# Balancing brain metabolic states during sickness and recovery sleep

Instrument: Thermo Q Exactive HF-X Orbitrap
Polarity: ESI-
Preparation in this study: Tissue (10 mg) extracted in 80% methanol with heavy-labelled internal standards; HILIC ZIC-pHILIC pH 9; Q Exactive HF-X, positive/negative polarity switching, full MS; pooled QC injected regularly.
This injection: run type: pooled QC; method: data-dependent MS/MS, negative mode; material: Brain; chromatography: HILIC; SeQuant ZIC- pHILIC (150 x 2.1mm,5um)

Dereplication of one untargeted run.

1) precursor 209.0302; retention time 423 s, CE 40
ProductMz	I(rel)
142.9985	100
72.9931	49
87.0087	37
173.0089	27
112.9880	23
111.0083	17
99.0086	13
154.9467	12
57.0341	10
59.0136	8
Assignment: Ion formula C6H9O8-; adduct and structure open. Confidence 1.00.
Peaks: 173.0089 = C6H5O6- (2 H2O lost) | 142.9985 = C5H3O5- (CH6O3 lost) | 112.9880 = C4HO4- (C2H8O4 lost) | 111.0083 = C5H3O3- (CH6O5 lost) | 99.0086 = C4H3O3- | 87.0087 = C3H3O3- | 72.9931 = C2HO3- | 59.0136 = C2H3O2- | 57.0341 = C3H5O-

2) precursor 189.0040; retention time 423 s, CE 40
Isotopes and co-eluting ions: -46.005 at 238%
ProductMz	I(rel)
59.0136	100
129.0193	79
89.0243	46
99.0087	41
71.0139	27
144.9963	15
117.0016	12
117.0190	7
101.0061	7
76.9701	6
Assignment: Ion formula C6H5O7-; adduct and structure open. Confidence 1.00.
Peaks: 117.0190 = C4H5O4- (C2O3 lost) | 99.0087 = C4H3O3- (C2H2O4 lost) | 89.0243 = C3H5O3- (C3O4 lost) | 71.0139 = C3H3O2- | 59.0136 = C2H3O2-

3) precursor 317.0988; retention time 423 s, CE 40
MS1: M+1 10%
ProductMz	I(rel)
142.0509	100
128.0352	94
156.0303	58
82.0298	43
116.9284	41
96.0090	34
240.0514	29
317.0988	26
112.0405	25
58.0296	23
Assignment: Ion C12H17N2O8-, likely [M-H]- of C12H18N2O8; structure open. Confidence 0.97.
Peaks: 317.0988 = precursor | 240.0514 = C10H10NO6- (C2H7NO2 lost) | 156.0303 = C6H6NO4- | 142.0509 = C6H8NO3- | 128.0352 = C5H6NO3- | 112.0405 = C5H6NO2- | 96.0090 = C4H2NO2- | 82.0298 = C4H4NO- | 58.0296 = C2H4NO-

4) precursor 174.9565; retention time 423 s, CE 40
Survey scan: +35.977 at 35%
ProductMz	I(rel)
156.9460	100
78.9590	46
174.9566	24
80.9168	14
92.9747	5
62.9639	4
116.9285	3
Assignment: Ion CH5O6P2-, likely [M-H]- of CH6O6P2; structure open. Likely class: Organic phosphonic acids and derivatives. Confidence 1.00.
Possible structures for CH6O6P2 [M-H]- (probability): Medronic acid, O=P(O)(O)CP(=O)(O)O, p=50% | [hydroxy(hydroxymethyl)phosphoryl]phosphonic acid, O=P(O)(O)P(=O)(O)CO, p=5% | other, p=45%
Peaks: 174.9566 = precursor | 156.9460 = CH3O5P2- (H2O lost) | 92.9747 = CH2O3P- (H3O3P lost) | 78.9590 = O3P- (CH5O3P lost)

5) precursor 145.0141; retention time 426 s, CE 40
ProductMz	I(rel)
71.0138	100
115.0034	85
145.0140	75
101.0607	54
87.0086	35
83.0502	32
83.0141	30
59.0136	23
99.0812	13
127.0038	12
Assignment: Ion formula C5H5O5-; adduct and structure open. Confidence 1.00.
Peaks: 145.0140 = precursor | 127.0038 = C5H3O4- (H2O lost) | 115.0034 = C4H3O4- (CH2O lost) | 87.0086 = C3H3O3- (C2H2O2 lost) | 83.0141 = C4H3O2- (CH2O3 lost) | 71.0138 = C3H3O2- (C2H2O3 lost) | 59.0136 = C2H3O2- (C3H2O3 lost)

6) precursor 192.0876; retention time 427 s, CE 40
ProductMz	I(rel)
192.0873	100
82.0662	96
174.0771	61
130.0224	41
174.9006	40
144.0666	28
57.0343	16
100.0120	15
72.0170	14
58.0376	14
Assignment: Ion formula C7H14NO5-; adduct and structure open. Confidence 0.92.
Peaks: 192.0873 = precursor | 174.0771 = C7H12NO4- (H2O lost) | 144.0666 = C6H10NO3- (CH4O2 lost) | 82.0662 = C5H8N- | 57.0343 = C3H5O-

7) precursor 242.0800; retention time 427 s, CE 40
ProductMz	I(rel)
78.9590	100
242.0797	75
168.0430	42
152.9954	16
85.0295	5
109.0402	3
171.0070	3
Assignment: Ion formula C7H17NO6P-; adduct and structure open. Confidence 1.00.
Peaks: 242.0797 = precursor | 168.0430 = C4H11NO4P- (C3H6O2 lost) | 152.9954 = C3H6O5P- (C4H11NO lost) | 85.0295 = C4H5O2- | 78.9590 = O3P-

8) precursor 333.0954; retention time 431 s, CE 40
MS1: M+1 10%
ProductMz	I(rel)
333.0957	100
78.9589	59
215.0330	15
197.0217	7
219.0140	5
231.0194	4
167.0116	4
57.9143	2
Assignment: Ion formula C10H22O10P-; adduct and structure open. Likely class: Organic phosphoric acids and derivatives. Confidence 0.98.
Peaks: 333.0957 = precursor | 215.0330 = C5H12O7P- | 197.0217 = C5H10O6P- | 167.0116 = C4H8O5P- | 78.9589 = O3P-

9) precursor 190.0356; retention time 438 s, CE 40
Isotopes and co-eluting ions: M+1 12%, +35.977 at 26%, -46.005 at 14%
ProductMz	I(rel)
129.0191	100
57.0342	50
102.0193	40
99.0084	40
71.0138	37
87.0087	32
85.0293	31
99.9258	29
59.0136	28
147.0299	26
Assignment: Ion formula C6H8NO6-; adduct and structure open. Confidence 1.00.
Peaks: 147.0299 = C5H7O5- (HNCO lost) | 129.0191 = C5H5O4- (CH3NO2 lost) | 102.0193 = C3H4NO3- (C3H4O3 lost) | 99.0084 = C4H3O3- (C2H5NO3 lost) | 87.0087 = C3H3O3- | 85.0293 = C4H5O2- | 71.0138 = C3H3O2- | 59.0136 = C2H3O2- | 57.0342 = C3H5O-

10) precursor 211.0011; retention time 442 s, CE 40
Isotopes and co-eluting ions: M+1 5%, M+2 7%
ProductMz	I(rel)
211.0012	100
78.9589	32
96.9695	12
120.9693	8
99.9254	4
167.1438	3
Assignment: Ion formula C5H8O7P-; adduct and structure open. Confidence 0.99.
Peaks: 211.0012 = precursor | 120.9693 = C2H2O4P- (C3H6O3 lost) | 96.9695 = H2O4P- | 78.9589 = O3P-

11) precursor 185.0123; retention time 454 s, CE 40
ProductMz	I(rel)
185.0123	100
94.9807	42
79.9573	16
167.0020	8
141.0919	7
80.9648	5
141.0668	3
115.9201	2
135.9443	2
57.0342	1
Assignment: Ion C4H9O6S-, likely [M-H]- of C4H10O6S; structure open. Confidence 0.96.
Possible structures for C4H10O6S [M-H]- (probability): O=S(=O)(O)CC(O)C(O)CO (in silico), p=16% | 2,3-dihydroxypropoxymethanesulfonic acid, O=S(=O)(O)COCC(O)CO, p=6% | O=S(=O)(O)C(CO)C(O)CO (in silico), p=4% | other, p=74%
Peaks: 185.0123 = precursor | 167.0020 = C4H7O5S- (H2O lost) | 94.9807 = CH3O3S- (C3H6O3 lost) | 80.9648 = HO3S-

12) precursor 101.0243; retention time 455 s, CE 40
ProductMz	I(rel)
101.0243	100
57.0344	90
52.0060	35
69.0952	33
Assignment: Ion formula C4H5O3-; adduct and structure open. Confidence 1.00.
Peaks: 101.0243 = precursor | 57.0344 = C3H5O- (CO2 lost)

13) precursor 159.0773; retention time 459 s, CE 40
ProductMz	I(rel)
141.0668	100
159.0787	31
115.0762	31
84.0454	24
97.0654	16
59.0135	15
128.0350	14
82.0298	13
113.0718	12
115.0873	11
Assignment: Ion formula C6H11N2O3-; adduct and structure open. Confidence 0.92.
Peaks: 159.0787 = precursor | 141.0668 = C6H9N2O2- (H2O lost) | 128.0350 = C5H6NO3- (CH5N lost) | 115.0873 = C5H11N2O- (CO2 lost) | 113.0718 = C5H9N2O- (CH2O2 lost) | 84.0454 = C4H6NO- (C2H5NO2 lost) | 82.0298 = C4H4NO- (C2H7NO2 lost) | 59.0135 = C2H3O2-

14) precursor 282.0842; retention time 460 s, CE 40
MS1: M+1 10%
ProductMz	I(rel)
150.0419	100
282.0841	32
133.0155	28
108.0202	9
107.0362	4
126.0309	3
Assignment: Guanosine, C10H13N5O5, [M-H]-, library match (level 2). SMILES N=c1nc(O)c2ncn(C3OC(CO)C(O)C3O)c2[nH]1. Belongs to Nucleosides, nucleotides, and analogues > Purine nucleosides.
Peaks: 282.0841 = precursor | 150.0419 = C5H4N5O- from *n1cnc2c(O)nc(=N)[nH]c21 | 126.0309 = C4H4N3O2- | 108.0202 = C4H2N3O- | 107.0362 = C4H3N4-

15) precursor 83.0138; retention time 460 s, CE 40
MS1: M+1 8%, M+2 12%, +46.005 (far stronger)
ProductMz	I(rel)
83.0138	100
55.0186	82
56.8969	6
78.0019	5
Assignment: Ion C4H3O2-, likely [M-H]- of C4H4O2; structure open. Confidence 0.92.
Possible structures for C4H4O2 [M-H]- (probability): Penitricin D, C=C1C(=O)C1O, p=28% | 2(5H)-Furanone, O=C1C=CCO1, p=9% | 2-methylideneoxetan-3-one, C=C1OCC1=O, p=5% | other, p=58%
Peaks: 83.0138 = precursor | 55.0186 = C3H3O- (CO lost)

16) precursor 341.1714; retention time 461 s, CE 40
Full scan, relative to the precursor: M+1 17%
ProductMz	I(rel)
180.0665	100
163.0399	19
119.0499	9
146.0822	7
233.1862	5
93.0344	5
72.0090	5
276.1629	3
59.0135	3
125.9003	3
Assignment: Best formula C16H26N2O6 as [M-H]-; not identified further.
Peaks: 180.0665 = C9H10NO3- | 163.0399 = C9H7O3- | 146.0822 = C6H12NO3- | 119.0499 = C8H7O- | 93.0344 = C6H5O- | 72.0090 = C2H2NO2-

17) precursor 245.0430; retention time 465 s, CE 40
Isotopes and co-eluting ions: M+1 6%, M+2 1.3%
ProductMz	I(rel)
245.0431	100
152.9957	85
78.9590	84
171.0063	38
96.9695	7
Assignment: Ion formula C6H14O8P-; adduct and structure open. Confidence 1.00.
Peaks: 245.0431 = precursor | 171.0063 = C3H8O6P- (C3H6O2 lost) | 152.9957 = C3H6O5P- (C3H8O3 lost) | 96.9695 = H2O4P- | 78.9590 = O3P-

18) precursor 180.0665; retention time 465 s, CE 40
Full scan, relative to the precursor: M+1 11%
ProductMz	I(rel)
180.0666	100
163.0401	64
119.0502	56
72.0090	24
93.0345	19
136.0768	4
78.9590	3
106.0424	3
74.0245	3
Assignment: [M-H]- of Tyrosine (C9H11NO3); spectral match. NC(Cc1ccc(O)cc1)C(=O)O The isomer 3-Hydroxyphenylalanine (NC(Cc1cccc(O)c1)C(=O)O) fits about as well.
Peaks: 180.0666 = precursor | 163.0401 = C9H7O3- (NH3 lost) | 136.0768 = C8H10NO- (CO2 lost) | 119.0502 = C8H7O- (CH3NO2 lost) | 93.0345 = C6H5O- (C3H5NO2 lost) | 74.0245 = C2H4NO2- | 72.0090 = C2H2NO2-

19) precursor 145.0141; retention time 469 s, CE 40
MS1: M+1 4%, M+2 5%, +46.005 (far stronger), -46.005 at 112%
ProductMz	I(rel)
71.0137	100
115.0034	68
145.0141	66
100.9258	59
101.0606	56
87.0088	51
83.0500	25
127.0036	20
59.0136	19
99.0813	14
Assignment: Ion formula C5H5O5-; adduct and structure open. Confidence 1.00.
Peaks: 145.0141 = precursor | 127.0036 = C5H3O4- (H2O lost) | 115.0034 = C4H3O4- (CH2O lost) | 87.0088 = C3H3O3- (C2H2O2 lost) | 71.0137 = C3H3O2- (C2H2O3 lost) | 59.0136 = C2H3O2- (C3H2O3 lost)

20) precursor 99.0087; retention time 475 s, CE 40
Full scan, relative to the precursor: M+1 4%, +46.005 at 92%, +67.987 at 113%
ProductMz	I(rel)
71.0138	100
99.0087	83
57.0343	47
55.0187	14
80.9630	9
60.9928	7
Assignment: Ion C4H3O3-, likely [M-H]- of C4H4O3; structure open. Confidence 0.94.
Peaks: 99.0087 = precursor | 71.0138 = C3H3O2- (CO lost) | 60.9928 = CHO3- (C3H2 lost) | 55.0187 = C3H3O- (CO2 lost)

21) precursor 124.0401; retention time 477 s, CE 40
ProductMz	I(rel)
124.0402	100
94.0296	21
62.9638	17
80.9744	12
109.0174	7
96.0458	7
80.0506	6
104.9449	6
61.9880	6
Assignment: Ion formula C6H6NO2-; adduct and structure open. Confidence 0.98.
Peaks: 124.0402 = precursor | 109.0174 = C5H3NO2-• | 96.0458 = C5H6NO- (CO lost) | 94.0296 = C5H4NO- (CH2O lost) | 80.0506 = C5H6N- (CO2 lost)

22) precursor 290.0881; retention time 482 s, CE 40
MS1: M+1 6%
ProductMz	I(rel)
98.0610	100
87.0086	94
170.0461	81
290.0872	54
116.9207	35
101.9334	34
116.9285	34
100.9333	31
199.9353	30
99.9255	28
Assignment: Ion C11H16NO8-, likely [M-H]- of C11H17NO8; structure open. Confidence 1.00.
Possible structures for C11H17NO8 [M-H]- (probability): 5-N-Acetyl-2-deoxy-2,3-didehydro-neuraminic acid, CC(=O)NC1C(O)C=C(C(=O)O)OC1C(O)C(O)CO, p=12% | N-acetyl-2,7-anhydro-alpha-neuraminic acid, CC(=O)NC1C(O)CC2(C(=O)O)OC(C(O)CO)C1O2, p=7% | CC(=O)NC1C2CC(O)(C(=O)O)OC1C(O)C(CO)O2, p=4% | other, p=77%
Peaks: 290.0872 = precursor | 170.0461 = C7H8NO4- | 98.0610 = C5H8NO- | 87.0086 = C3H3O3-

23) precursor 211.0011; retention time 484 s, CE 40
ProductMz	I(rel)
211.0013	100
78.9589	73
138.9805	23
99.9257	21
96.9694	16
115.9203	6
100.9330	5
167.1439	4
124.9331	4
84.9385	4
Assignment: Ion C5H8O7P-, likely [M-H]- of C5H9O7P; structure open. Confidence 0.95.
Possible structures for C5H9O7P [M-H]- (probability): O=P1(O)OC2OCC(O)C(O)C2O1, p=21% | O=P1(O)OC2OC(CO)C(O)C2O1, p=14% | other, p=65%
Peaks: 211.0013 = precursor | 138.9805 = C2H4O5P- (C3H4O2 lost) | 96.9694 = H2O4P- | 78.9589 = O3P-

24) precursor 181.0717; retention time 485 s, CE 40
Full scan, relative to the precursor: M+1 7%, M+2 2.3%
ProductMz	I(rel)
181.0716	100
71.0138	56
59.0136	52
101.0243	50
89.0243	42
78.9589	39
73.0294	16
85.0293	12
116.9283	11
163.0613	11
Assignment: Formula C6H14O6, ion [M-H]-. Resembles Mannitol (OCC(O)C(O)C(O)C(O)CO) but not peak for peak; possibly an isomer. Class: Organic oxygen compounds / Organooxygen compounds.
Peaks: 181.0716 = precursor | 163.0613 = C6H11O5- (H2O lost) | 101.0243 = C4H5O3- (C2H8O3 lost) | 89.0243 = C3H5O3- (C3H8O3 lost) | 85.0293 = C4H5O2- (C2H8O4 lost) | 73.0294 = C3H5O2- | 71.0138 = C3H3O2- | 59.0136 = C2H3O2-

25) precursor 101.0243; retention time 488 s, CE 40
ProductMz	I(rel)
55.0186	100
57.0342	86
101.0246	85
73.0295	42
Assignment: Ion formula C4H5O3-; adduct and structure open. Possibly formed in the source. Confidence 1.00.
Peaks: 101.0246 = precursor | 73.0295 = C3H5O2- (CO lost) | 57.0342 = C3H5O- (CO2 lost) | 55.0186 = C3H3O- (CH2O2 lost)

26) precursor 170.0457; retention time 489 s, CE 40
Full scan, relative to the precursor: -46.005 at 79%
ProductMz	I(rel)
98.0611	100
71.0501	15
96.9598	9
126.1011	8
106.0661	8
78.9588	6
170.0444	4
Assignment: Ion formula C7H8NO4-; adduct and structure open. Possibly formed in the source. Confidence 0.91.
Peaks: 170.0444 = precursor | 98.0611 = C5H8NO- (C2O3 lost) | 71.0501 = C4H7O- (C3HNO3 lost)

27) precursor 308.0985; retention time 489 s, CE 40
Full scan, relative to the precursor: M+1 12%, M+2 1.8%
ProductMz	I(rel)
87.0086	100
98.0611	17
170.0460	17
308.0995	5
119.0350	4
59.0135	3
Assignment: [M-H]-, C11H19NO9, CC(=O)NC1C(O)CC(O)(C(=O)O)OC1C(O)C(O)CO, N-acetylneuraminate [level 2] The spectrum does not separate it from Aceneuramic acid (CC(=O)NC(C(O)CC(=O)C(=O)O)C(O)C(O)C(O)CO). (Organic oxygen compounds / Organooxygen compounds).
Peaks: 308.0995 = precursor | 170.0460 = C7H8NO4- | 119.0350 = C4H7O4- | 98.0611 = C5H8NO- | 87.0086 = C3H3O3- | 59.0135 = C2H3O2-

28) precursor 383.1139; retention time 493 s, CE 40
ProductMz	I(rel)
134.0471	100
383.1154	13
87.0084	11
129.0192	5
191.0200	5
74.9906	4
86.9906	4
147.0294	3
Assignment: Best structure, with high confidence: S-adenosylhomocysteine, Nc1ncnc2c1ncn2C1OC(CSCCC(N)C(=O)O)C(O)C1O (C14H20N6O5S, [M-H]-). Likely class: 5'-deoxyribonucleosides. Confidence 0.92.
Possible structures for C14H20N6O5S [M-H]- (probability): S-adenosylhomocysteine, Nc1ncnc2c1ncn2C1OC(CSCCC(N)C(=O)O)C(O)C1O, p=92% | other, p=8%
Peaks: 383.1154 = precursor | 134.0471 = C5H4N5- deprotonated adenine | 129.0192 = C5H5O4- | 87.0084 = C3H3O3- | 74.9906 = C2H3OS-

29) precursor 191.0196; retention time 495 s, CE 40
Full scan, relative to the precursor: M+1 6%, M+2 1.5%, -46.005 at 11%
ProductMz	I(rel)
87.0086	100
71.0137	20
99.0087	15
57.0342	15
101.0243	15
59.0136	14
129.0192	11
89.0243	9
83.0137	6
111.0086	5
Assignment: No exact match. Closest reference: 2-keto-3-deoxy-d-gluconic acid, O=C(O)C(=O)CC(O)C(O)CO ([M-H]- 177.0405), shifted by +13.9793 (+O -H2). So [M-H]- of C6H8O7. Most simply CH2 oxidized to a carbonyl, position undetermined. The scaffold is a hypothesis.
Peaks: 129.0192 = C5H5O4- (CH2O3 lost) | 99.0087 = C4H3O3- (C2H4O4 lost) | 87.0086 = C3H3O3- | 83.0137 = C4H3O2- | 71.0137 = C3H3O2- | 59.0136 = C2H3O2- | 57.0342 = C3H5O-

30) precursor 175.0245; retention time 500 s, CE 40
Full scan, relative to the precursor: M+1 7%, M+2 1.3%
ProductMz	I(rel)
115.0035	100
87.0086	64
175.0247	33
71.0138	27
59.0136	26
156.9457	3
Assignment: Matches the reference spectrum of Ascorbic acid. Formula C6H8O6, ion [M-H]-, structure O=C1OC(C(O)CO)C(O)=C1O. The isomer OCC(O)c1oc(O)c(O)c1O fits about as well. Compound class: Organoheterocyclic compounds / Dihydrofurans.
Peaks: 175.0247 = precursor | 115.0035 = C4H3O4- (C2H4O2 lost) | 87.0086 = C3H3O3- (C3H4O3 lost) | 71.0138 = C3H3O2- | 59.0136 = C2H3O2-

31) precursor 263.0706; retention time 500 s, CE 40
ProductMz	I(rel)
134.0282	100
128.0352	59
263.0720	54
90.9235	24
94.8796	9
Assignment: Ion formula C9H15N2O5S-; adduct and structure open. Likely class: Carboxylic acids and derivatives. Confidence 0.96.
Peaks: 263.0720 = precursor | 134.0282 = C4H8NO2S- | 128.0352 = C5H6NO3-

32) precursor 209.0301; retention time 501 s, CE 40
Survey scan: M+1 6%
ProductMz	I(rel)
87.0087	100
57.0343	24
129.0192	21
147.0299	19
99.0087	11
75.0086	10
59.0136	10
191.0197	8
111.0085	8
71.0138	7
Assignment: Ion C6H9O8-, likely [M-H]- of C6H10O8; structure open. Confidence 0.95.
Possible structures for C6H10O8 [M-H]- (probability): 2-hydroxy-2-(1,2,3-trihydroxypropyl)propanedioic acid, O=C(O)C(O)(C(=O)O)C(O)C(O)CO, p=8% | O=C(O)C(=O)C(O)C(O)C(O)C(O)O (in silico), p=5% | other, p=87%
Peaks: 191.0197 = C6H7O7- (H2O lost) | 147.0299 = C5H7O5- (CH2O3 lost) | 129.0192 = C5H5O4- (CH4O4 lost) | 111.0085 = C5H3O3- (CH6O5 lost) | 99.0087 = C4H3O3- | 87.0087 = C3H3O3- | 75.0086 = C2H3O3- | 71.0138 = C3H3O2- | 59.0136 = C2H3O2- | 57.0343 = C3H5O-

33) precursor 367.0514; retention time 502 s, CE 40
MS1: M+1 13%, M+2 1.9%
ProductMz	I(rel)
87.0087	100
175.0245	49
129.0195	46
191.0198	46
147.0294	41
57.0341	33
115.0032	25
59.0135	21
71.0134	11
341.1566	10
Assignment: Ion formula C12H15O13-; adduct and structure open. Confidence 0.98.
Peaks: 191.0198 = C6H7O7- | 175.0245 = C6H7O6- | 147.0294 = C5H7O5- | 129.0195 = C5H5O4- | 115.0032 = C4H3O4- | 87.0087 = C3H3O3- | 71.0134 = C3H3O2- | 59.0135 = C2H3O2- | 57.0341 = C3H5O-

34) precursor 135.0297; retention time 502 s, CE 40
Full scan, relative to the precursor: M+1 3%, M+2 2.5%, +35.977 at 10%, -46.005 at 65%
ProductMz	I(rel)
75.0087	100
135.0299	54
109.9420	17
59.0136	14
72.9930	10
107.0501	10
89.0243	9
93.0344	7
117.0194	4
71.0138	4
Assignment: Threonic acid, C4H8O5, [M-H]-, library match (level 2). SMILES O=C(O)C(O)C(O)CO. (Organic oxygen compounds > Organooxygen compounds).
Peaks: 135.0299 = precursor | 117.0194 = C4H5O4- (H2O lost) | 89.0243 = C3H5O3- (CH2O2 lost) | 75.0087 = C2H3O3- (C2H4O2 lost) | 72.9930 = C2HO3- (C2H6O2 lost) | 71.0138 = C3H3O2- (CH2O2 + H2O lost) | 59.0136 = C2H3O2- acetate or sugar cross-ring ion

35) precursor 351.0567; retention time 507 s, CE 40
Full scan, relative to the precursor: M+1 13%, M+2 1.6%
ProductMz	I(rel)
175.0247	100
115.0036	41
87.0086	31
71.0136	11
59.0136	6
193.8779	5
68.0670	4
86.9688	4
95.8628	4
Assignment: Ion formula C12H15O12-; adduct and structure open. Likely class: Dihydrofurans. Confidence 1.00.
Peaks: 175.0247 = C6H7O6- | 115.0036 = C4H3O4- | 87.0086 = C3H3O3- | 71.0136 = C3H3O2- | 59.0136 = C2H3O2-

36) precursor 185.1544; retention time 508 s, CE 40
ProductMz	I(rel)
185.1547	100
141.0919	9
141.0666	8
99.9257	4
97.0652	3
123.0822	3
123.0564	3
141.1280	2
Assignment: Ion C11H21O2-, likely [M-H]- of C11H22O2; structure open. Confidence 0.93.
Peaks: 185.1547 = precursor | 141.1280 = C9H17O- (C2H4O lost) | 141.0919 = C8H13O2- (C3H8 lost) | 123.0822 = C8H11O- (C3H10O lost) | 97.0652 = C6H9O- (C5H12O lost)

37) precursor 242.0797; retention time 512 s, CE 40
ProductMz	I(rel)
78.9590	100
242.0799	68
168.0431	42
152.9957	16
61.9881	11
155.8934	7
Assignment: Ion formula C7H17NO6P-; adduct and structure open. Likely class: Organic phosphoric acids and derivatives. Confidence 1.00.
Peaks: 242.0799 = precursor | 168.0431 = C4H11NO4P- (C3H6O2 lost) | 152.9957 = C3H6O5P- (C4H11NO lost) | 78.9590 = O3P-

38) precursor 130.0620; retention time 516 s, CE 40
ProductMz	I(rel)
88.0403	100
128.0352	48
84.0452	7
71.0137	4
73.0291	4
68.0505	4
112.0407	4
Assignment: Ion C4H8N3O2-, likely [M-H]- of C4H9N3O2; structure open. Likely class: Carboxylic acids and derivatives. Confidence 0.99.
Possible structures for C4H9N3O2 [M-H]- (probability): Creatine, CN(CC(=O)O)C(=N)N, p=30% | 2-carbamimidamidopropanoic acid, CC(NC(=N)N)C(=O)O, p=8% | other, p=62%
Peaks: 88.0403 = C3H6NO2- (CH2N2 lost) | 73.0291 = C3H5O2- (CH3N3 lost) | 71.0137 = C3H3O2- (CH5N3 lost)
